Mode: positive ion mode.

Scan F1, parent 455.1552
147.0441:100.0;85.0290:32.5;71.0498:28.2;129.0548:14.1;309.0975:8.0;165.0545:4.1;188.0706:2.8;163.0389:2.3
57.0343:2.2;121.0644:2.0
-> Ion formula C21H27O11+; adduct and structure open. Confidence 1.00. It comes off at 282 s.

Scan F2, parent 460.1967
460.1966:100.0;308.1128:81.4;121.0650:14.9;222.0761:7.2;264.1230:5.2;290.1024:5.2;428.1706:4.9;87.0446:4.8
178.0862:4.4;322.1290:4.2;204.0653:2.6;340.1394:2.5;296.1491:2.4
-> Tentative composition C24H30NO8+. This ion alone may not settle the call. Confidence 0.56. It comes off at 281 s.

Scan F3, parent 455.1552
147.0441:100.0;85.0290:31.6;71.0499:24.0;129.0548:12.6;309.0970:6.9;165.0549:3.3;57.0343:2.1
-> Ion formula C21H27O11+; adduct and structure open. Confidence 1.00. It comes off at 281 s.

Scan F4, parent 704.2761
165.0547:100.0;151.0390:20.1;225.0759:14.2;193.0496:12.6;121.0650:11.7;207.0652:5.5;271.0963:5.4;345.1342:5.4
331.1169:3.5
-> Level 3: C31H42O17 | [M+NH4]+ | Nuezhenide or isomer | C1(OC2OC(CO)C(O)C(O)C2O)OC=C(C(=O)OC)C(CC(=O)OCC2OC(OCCc3ccc(O)cc3)C(O)C(O)C2O)C1=CC. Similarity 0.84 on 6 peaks. It comes off at 277 s.

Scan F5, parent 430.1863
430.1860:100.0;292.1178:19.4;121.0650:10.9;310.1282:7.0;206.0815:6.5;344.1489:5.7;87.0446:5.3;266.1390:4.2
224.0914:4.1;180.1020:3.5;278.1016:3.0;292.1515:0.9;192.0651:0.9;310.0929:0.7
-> Tentative composition C23H28NO7+. Confidence 0.56. It comes off at 280 s.

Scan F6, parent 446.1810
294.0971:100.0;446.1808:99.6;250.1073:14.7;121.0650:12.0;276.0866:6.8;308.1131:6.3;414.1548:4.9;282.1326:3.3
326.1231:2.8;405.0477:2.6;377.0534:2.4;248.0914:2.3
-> Tentative composition C23H28NO8+. This ion alone may not settle the call. Confidence 0.75. It comes off at 276 s.

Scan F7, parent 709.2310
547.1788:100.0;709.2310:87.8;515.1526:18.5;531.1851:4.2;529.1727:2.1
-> [M+Na]+ of C31H42O17: Nuezhenide, CC=C1C(OC2OC(CO)C(O)C(O)C2O)OC=C(C(=O)OC)C1CC(=O)OCC1OC(OCCc2ccc(O)cc2)C(O)C(O)C1O, or an isomer much like it. Likely class: Saccharolipids. Confidence 1.00. It comes off at 276 s.

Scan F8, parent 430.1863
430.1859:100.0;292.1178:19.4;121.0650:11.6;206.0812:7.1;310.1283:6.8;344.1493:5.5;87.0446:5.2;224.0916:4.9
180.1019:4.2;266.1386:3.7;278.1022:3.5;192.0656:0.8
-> Tentative composition C23H28NO7+. Confidence 0.56. It comes off at 279 s.

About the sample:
Organism: Osmanthus fragrans
Acquired on: Orbitrap Fusion
Study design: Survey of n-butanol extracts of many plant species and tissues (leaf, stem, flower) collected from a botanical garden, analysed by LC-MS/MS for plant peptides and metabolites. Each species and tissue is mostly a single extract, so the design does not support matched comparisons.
Material: leaf
Setting: botanical garden, adult live plants
Dataset: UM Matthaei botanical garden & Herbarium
